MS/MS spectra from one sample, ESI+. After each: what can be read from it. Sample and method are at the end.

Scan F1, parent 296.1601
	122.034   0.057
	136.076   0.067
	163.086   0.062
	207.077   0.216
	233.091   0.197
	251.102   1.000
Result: Composition C14H22N3O4+; not identified further. Estimated probability 0.96. Retention 197 s.
Peak formulas, by exact mass: 251.102 = C12H15N2O4+ loss of C2H7N; 233.091 = C12H13N2O3+ loss of C2H9NO; 207.077 = C10H11N2O3+ loss of C4H11NO; 163.086 = C9H11N2O+ loss of C5H11NO3; 136.076 = C8H10NO+ loss of C6H12N2O3

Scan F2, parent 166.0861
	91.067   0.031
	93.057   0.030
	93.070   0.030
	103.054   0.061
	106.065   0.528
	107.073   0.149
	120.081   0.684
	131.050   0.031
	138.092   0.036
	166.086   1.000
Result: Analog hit: 3-phenyllactic acid | O=C(O)C(O)Cc1ccccc1 | [M+H]+ | delta -0.9840 | +HN -O. That gives C9H11NO2 ([M+H]+). The link is tentative. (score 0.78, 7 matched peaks). Retention 263 s.
Peak formulas, by exact mass: 166.086 = C9H12NO2+ precursor; 131.050 = C9H7O+ loss of H2O + NH3; 120.081 = C8H10N+ loss of CH2O2; 106.065 = C7H8N+ loss of C2H4O2; 103.054 = C8H7+ loss of CH5NO2; 93.070 = C7H9+ loss of C2H3NO2

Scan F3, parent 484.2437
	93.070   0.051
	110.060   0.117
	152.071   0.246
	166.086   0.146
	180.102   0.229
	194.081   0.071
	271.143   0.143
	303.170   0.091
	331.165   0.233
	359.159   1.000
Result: Ion C26H34N3O6+, likely [M+H]+ of C26H33N3O6; structure open. Likely class: Tetrapyrroles and derivatives. Estimated probability 0.91. Retention 310 s.
Peak formulas, by exact mass: 359.159 = C19H23N2O5+ loss of C7H11NO; 331.165 = C18H23N2O4+ loss of C8H11NO2; 303.170 = C17H23N2O3+ loss of C9H11NO3; 271.143 = C16H19N2O2+; 194.081 = C10H12NO3+; 180.102 = C10H14NO2+; 166.086 = C9H12NO2+; 152.071 = C8H10NO2+; 110.060 = C6H8NO+; 93.070 = C7H9+

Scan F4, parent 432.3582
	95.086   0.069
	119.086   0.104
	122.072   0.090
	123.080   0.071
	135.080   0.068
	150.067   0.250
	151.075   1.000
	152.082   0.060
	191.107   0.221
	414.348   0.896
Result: C26H46N3O2+ fits the precursor and fragments; [M+H]+ of C26H45N3O2. Structure not assigned. Retention 538 s.
Peak formulas, by exact mass: 414.348 = C26H44N3O+ loss of H2O; 191.107 = C12H15O2+; 152.082 = C7H10N3O+; 151.075 = C9H11O2+; 150.067 = C9H10O2+•; 135.080 = C9H11O+; 123.080 = C8H11O+; 119.086 = C9H11+; 95.086 = C7H11+

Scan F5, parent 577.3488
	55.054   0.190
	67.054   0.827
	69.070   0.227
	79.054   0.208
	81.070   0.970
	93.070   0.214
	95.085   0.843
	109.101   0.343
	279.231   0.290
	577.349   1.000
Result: Composition C34H50NaO6+; not identified further. This ion alone may not settle the call. Estimated probability 0.91. Retention 541 s.
Peak formulas, by exact mass: 577.349 = C34H50NaO6+ precursor; 279.231 = C18H31O2+; 109.101 = C8H13+; 95.085 = C7H11+; 93.070 = C7H9+; 81.070 = C6H9+; 79.054 = C6H7+; 69.070 = C5H9+; 67.054 = C5H7+; 55.054 = C4H7+

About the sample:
Species: Mus musculus
MS platform: Q Exactive
Study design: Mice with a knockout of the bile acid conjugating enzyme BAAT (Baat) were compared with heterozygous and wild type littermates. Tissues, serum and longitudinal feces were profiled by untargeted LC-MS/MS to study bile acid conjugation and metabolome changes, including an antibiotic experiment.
Material: feces
Genotype: Baat knockout
Extract: 70% methanol
Study: BAAT knockout mouse metabolome
